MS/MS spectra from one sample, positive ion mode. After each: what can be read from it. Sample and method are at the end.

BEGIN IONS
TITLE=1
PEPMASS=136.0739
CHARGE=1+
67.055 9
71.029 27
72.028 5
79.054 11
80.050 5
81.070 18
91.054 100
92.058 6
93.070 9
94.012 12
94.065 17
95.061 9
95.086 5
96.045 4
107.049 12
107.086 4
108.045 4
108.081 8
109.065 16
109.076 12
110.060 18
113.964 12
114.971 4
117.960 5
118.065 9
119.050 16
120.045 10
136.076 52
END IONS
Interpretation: Composition C8H10NO+; not identified further. Estimated probability 0.92. tR 1.0 min.

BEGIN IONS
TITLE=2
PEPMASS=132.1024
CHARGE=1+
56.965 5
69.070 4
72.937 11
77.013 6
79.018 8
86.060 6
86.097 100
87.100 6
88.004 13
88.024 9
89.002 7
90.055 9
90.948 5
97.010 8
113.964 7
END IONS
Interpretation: C6H14NO2+; most likely C6H13NO2 as [M+H]+. No structure assigned. Likely class: Carboxylic acids and derivatives. Estimated probability 0.93. tR 1.0 min.
Ranked candidates for C6H13NO2 [M+H]+: Leucine, CC(C)CC(N)C(=O)O (0.07); Isoleucine, CCC(C)C(N)C(=O)O (0.04); Norleucine, CCCCC(N)C(=O)O (0.04); 2-(propylamino)propanoic acid, CCCNC(C)C(=O)O (0.04); something else (0.81)

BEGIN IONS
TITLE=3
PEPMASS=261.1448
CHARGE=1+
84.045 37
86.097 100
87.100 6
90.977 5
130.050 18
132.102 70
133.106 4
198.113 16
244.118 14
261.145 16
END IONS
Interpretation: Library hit: gamma-Glutamylleucine; C11H20N2O5; [M+H]+; CC(C)CC(NC(=O)CCC(N)C(=O)O)C(=O)O. Regioisomers cannot be ruled out by MS2. (Carboxylic acids and derivatives). tR 1.2 min.

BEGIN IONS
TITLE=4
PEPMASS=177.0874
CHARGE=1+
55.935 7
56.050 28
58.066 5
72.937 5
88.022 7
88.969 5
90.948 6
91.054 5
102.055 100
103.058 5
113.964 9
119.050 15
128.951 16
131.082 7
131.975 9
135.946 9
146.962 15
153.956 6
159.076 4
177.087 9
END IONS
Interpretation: C6H13N2O4+; most likely C6H12N2O4 as [M+H]+. No structure assigned. Likely class: Carboxylic acids and derivatives. Estimated probability 0.97. tR 1.2 min.
Ranked candidates for C6H12N2O4 [M+H]+: Ethylenediaminediacetic acid, O=C(O)CNCCNCC(=O)O (0.45); 2-amino-3-(carboxymethylamino)butanoic acid, CC(NCC(=O)O)C(N)C(=O)O (0.25); 2-amino-4-(2-aminoacetyl)oxybutanoic acid, NCC(=O)OCCC(N)C(=O)O (0.06); something else (0.24)

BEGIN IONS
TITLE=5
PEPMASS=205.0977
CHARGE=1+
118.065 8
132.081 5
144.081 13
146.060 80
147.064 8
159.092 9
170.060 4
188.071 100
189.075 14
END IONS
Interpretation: [M+H]+, C11H12N2O2, NC(Cc1c[nH]c2ccccc12)C(=O)O, Tryptophan [level 2] Ambiguous: O=C(O)CNCc1c[nH]c2ccccc12 fits too. (Organoheterocyclic compounds > Indoles and derivatives). tR 1.4 min.

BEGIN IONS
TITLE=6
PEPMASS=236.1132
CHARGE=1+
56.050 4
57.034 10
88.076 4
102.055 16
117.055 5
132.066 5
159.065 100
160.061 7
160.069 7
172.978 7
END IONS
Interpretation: Best structure, with high confidence: triacetin, CC(=O)OCC(COC(C)=O)OC(C)=O (C9H14O6, [M+NH4]+). Estimated probability 0.91. tR 1.6 min.
Ranked candidates for C9H14O6 [M+NH4]+: triacetin, CC(=O)OCC(COC(C)=O)OC(C)=O (0.91); something else (0.09)

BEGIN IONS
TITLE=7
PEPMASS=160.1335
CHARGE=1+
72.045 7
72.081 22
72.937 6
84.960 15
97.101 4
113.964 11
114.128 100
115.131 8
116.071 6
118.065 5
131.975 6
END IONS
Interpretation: Composition C8H18NO2+; not identified further. Likely class: Carboxylic acids and derivatives. Estimated probability 1.00. tR 1.7 min.

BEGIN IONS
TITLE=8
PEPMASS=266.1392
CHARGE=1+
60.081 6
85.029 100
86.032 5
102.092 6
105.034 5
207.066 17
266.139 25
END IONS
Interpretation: Putatively Benzoyl-carnitine (C14H20NO4, [M]+): C[N+](C)(C)CC(CC(=O)O)OC(=O)c1ccccc1. Belongs to Benzene and substituted derivatives. tR 1.8 min.

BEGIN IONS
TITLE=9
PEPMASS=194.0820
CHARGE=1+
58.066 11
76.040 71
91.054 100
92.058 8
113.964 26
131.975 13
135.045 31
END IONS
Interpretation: Best structure, with high confidence: Phenylacetylglycine, O=C(O)CNC(=O)Cc1ccccc1 (C10H11NO3, [M+H]+). Estimated probability 0.95. tR 1.8 min.
Ranked candidates for C10H11NO3 [M+H]+: Phenylacetylglycine, O=C(O)CNC(=O)Cc1ccccc1 (0.95); something else (0.05)

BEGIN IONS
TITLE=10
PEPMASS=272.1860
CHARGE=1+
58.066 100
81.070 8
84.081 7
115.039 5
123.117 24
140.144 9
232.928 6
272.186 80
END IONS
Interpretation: C14H26NO4+; most likely C14H25NO4 as [M+H]+. No structure assigned. Likely class: Fatty Acyls. Estimated probability 0.97. tR 1.8 min.
Ranked candidates for C14H25NO4 [M+H]+: COC(=O)CCC(=O)OC1CC(C)(C)NC(C)(C)C1 (0.25); CC1(C)CC(OC(=O)CCCC(=O)O)CC(C)(C)N1 (0.23); CC(CC(=O)OC1CC(C)(C)NC(C)(C)C1)C(=O)O (0.04); something else (0.48)

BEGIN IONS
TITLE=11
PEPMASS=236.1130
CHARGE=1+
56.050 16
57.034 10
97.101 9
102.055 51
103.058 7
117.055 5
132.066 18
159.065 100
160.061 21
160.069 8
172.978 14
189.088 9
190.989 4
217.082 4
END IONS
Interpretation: Composition C9H18NO6+; not identified further. Estimated probability 1.00. tR 2.0 min.

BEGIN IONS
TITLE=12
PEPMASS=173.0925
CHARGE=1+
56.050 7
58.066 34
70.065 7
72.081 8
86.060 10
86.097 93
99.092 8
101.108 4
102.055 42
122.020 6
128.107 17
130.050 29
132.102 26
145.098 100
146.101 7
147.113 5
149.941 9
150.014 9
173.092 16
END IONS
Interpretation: C7H13N2O3+; most likely C7H12N2O3 as [M+H]+. No structure assigned. Likely class: Carboxylic acids and derivatives. Estimated probability 0.83. tR 2.0 min.
Ranked candidates for C7H12N2O3 [M+H]+: 2-(4-methyl-2-oxopiperazin-1-yl)acetic acid, CN1CCN(CC(=O)O)C(=O)C1 (0.09); 1,4-dimethyl-5-oxopiperazine-2-carboxylic acid, CN1CC(C(=O)O)N(C)CC1=O (0.04); something else (0.87)

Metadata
Organism or sample type: Mus musculus
Instrument: Q Exactive
Preparation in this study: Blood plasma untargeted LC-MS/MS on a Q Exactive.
Time: 10 weeks
Material: blood plasma
Dataset: 2017 Mouse intermittent hypoxia (IH) - Blood plasma
Accession: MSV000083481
